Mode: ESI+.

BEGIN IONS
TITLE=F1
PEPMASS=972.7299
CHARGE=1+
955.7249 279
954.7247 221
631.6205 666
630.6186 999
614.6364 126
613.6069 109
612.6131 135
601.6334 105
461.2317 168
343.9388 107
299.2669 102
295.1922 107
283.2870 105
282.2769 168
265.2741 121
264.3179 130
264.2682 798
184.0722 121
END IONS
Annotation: Ion C54H102NO13+, likely [M+H]+ of C54H101NO13; structure open. Likely class: Sphingolipids. Confidence 0.91. RT 7.1 min.
Peaks: 295.1922 C17H27O4+ | 461.2317 C29H33O5+ | 630.6186 C42H80NO2+ | 954.7247 C54H100NO12+ (loss of H2O)

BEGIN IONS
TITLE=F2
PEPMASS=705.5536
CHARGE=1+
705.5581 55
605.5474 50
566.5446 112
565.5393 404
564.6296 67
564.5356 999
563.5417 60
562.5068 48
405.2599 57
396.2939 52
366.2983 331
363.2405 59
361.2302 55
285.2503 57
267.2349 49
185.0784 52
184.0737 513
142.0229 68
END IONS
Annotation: The ion is C38H78N2O7P+. Confidence 0.90. RT 7.8 min.
Peaks: 363.2405 C17H36N2O4P+ | 564.5356 C36H70NO3+ (loss of C2H8NO4P) | 705.5581 precursor

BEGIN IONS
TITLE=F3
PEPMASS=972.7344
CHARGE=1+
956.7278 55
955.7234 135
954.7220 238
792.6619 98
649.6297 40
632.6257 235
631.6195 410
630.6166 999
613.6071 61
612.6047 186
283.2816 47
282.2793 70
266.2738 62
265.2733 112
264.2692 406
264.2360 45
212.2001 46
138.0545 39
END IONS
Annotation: Ion C54H102NO13+, likely [M+H]+ of C54H101NO13; structure open. Likely class: Sphingolipids. Confidence 0.96. RT 8.2 min.
Peaks: 282.2793 C18H36NO+ | 630.6166 C42H80NO2+ | 954.7220 C54H100NO12+ (loss of H2O)

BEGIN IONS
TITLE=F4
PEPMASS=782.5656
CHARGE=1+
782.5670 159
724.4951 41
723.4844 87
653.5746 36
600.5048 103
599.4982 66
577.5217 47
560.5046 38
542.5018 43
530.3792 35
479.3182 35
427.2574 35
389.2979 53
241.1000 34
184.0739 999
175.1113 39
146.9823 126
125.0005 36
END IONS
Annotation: The ion is C42H82NNaO8P+. Likely class: Glycerophospholipids. Confidence 0.91. RT 8.5 min.
Peaks: 146.9823 C2H5NaO4P+ | 577.5217 C37H69O4+ | 782.5670 precursor

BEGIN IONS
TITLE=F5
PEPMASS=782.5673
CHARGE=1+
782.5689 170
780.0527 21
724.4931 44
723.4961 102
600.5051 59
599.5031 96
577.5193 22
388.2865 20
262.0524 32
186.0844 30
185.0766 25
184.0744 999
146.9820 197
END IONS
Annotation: The ion is C42H82NNaO8P+. Likely class: Glycerophospholipids. Confidence 0.97. RT 8.9 min.
Peaks: 146.9820 C2H5NaO4P+ | 723.4961 C39H73NaO8P+ (loss of C3H9N) | 724.4931 C38H72NNaO8P+ (loss of C4H10) | 782.5689 precursor

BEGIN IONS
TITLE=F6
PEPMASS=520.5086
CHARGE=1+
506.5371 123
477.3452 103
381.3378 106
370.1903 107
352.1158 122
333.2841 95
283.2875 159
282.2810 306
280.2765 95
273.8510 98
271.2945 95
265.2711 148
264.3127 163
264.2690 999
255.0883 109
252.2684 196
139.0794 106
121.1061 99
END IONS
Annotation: The ion is C34H66NO2+. Likely class: Sphingolipids. Confidence 0.99. RT 9.5 min.
Peaks: 252.2684 C17H34N+ | 282.2810 C18H36NO+

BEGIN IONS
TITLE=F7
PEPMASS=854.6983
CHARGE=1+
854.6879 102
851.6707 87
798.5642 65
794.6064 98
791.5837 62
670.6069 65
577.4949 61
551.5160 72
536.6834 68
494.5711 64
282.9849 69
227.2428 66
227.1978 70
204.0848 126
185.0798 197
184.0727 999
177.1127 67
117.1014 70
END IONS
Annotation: Lipid: PC O-42:3 (C50H96NO7P, [M+H]+). RT 9.6 min.
Peaks: 577.4949 C33H70O5P+

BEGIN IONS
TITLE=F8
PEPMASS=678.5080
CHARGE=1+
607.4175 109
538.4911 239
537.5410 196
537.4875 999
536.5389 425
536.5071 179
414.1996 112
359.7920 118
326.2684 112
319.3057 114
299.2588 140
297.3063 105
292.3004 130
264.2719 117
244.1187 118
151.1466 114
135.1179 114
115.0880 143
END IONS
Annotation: Fragments are those of a phosphatidylethanolamine. Mass fits PE 31:0, C36H72NO8P, as [M+H]+. RT 10.0 min.
Peaks: 135.1179 C10H15+ | 244.1187 C11H18NO5+ | 292.3004 C20H38N+ | 299.2588 C18H35O3+ | 326.2684 C19H36NO3+ | 536.5071 C34H66NO3+ (loss of C2H7O5P) | 536.5389 C35H70NO2+ (loss of CH3O6P) | 537.4875 C34H65O4+ (loss of C2H8NO4P)

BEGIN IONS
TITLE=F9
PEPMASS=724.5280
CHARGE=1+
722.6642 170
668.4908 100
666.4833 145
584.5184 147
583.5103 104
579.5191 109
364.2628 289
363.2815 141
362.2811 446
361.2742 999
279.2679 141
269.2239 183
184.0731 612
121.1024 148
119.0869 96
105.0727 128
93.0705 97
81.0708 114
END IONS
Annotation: The ion is C41H75NO7P+. Likely class: Glycerophospholipids. Confidence 0.99. RT 10.0 min.
Peaks: 81.0708 C6H9+ | 93.0705 C7H9+ | 279.2679 C19H35O+ | 361.2742 C23H37O3+ | 362.2811 C19H41NO3P+ | 583.5103 C39H67O3+ (loss of C2H8NO4P) | 584.5184 C35H71NO3P+ (loss of C6H4O4)

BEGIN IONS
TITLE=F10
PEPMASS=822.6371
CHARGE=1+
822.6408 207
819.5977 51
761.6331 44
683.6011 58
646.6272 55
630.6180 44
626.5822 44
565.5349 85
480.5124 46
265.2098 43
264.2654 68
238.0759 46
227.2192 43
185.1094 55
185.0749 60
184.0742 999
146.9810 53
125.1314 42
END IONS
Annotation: Lipid PC O-40:5 (C48H88NO7P, [M+H]+); chains and positions are not fixed. Confidence 0.91. RT 10.6 min.
Peaks: 480.5124 C32H66NO+ | 565.5349 C40H69O+ | 630.6180 C42H80NO2+ (loss of C6H9O5P) | 683.6011 C45H79O4+ (loss of C3H10NO3P) | 822.6408 precursor

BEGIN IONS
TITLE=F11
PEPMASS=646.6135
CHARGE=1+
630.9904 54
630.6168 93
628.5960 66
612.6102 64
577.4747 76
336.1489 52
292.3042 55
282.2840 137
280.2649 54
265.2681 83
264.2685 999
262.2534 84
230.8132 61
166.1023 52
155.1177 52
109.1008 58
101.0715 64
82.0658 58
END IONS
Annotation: Ion C42H80NO3+, likely [M+H]+ of C42H79NO3; structure open. Likely class: Sphingolipids. Confidence 0.90. RT 11.1 min.
Peaks: 82.0658 C5H8N+ | 109.1008 C8H13+ | 262.2534 C18H32N+ | 280.2649 C18H34NO+

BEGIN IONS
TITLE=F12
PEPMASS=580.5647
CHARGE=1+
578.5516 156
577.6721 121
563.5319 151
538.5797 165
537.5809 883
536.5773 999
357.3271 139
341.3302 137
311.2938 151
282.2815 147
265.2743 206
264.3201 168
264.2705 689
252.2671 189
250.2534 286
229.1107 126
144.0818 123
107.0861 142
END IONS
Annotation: ceramide; Cer 37:1;O2; C37H73NO3; [M+H]+. RT 11.1 min.
Peaks: 107.0861 C8H11+ | 250.2534 C17H32N+ | 311.2938 C20H39O2+ | 536.5773 C36H74NO+ (loss of CO2)

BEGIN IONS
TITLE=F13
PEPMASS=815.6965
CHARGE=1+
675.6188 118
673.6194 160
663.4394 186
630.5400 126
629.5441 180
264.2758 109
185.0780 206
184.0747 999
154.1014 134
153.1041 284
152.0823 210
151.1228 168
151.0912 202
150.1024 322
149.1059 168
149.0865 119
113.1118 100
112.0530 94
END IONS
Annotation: Lipid: SM 42:1;O2 (C47H95N2O6P, [M+H]+). RT 11.8 min.
Peaks: 151.1228 C9H15N2+

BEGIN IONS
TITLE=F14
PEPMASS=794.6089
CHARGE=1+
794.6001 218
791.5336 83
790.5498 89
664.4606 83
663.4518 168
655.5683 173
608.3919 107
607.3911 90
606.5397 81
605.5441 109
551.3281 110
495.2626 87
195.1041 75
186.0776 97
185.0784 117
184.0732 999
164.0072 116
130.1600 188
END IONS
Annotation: [M+H]+ of PC O-38:5, C46H84NO7P (rule-based lipid annotation). RT 12.1 min.
Peaks: 130.1600 C8H20N+ | 655.5683 C43H75O4+ (loss of C3H10NO3P) | 794.6001 precursor

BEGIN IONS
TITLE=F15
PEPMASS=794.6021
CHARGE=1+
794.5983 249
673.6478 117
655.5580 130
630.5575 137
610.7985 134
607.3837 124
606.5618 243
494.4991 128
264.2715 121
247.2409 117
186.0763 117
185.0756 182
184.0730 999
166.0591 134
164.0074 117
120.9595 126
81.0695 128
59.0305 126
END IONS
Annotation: [M+H]+ of PC O-38:5, C46H84NO7P (rule-based lipid annotation). RT 12.9 min.
Peaks: 81.0695 C6H9+ | 630.5575 C37H77NO4P+ (loss of C9H8O3) | 673.6478 C45H85O3+ (loss of CNO4P) | 794.5983 precursor

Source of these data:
Sample origin: Homo sapiens sputum microbiota with fermented food microbes
Instrument: maXis
Study design: Co-cultures of cystic fibrosis sputum samples with fermented food samples were grown in the WinCF system. Designs include fermented foods alone, sputum alone, sputum with food, and fermented foods at varying pH.
Treatment: co-culture with fermented food FF12
Material: cystic fibrosis sputum
Title: CF Sputum vs. Food
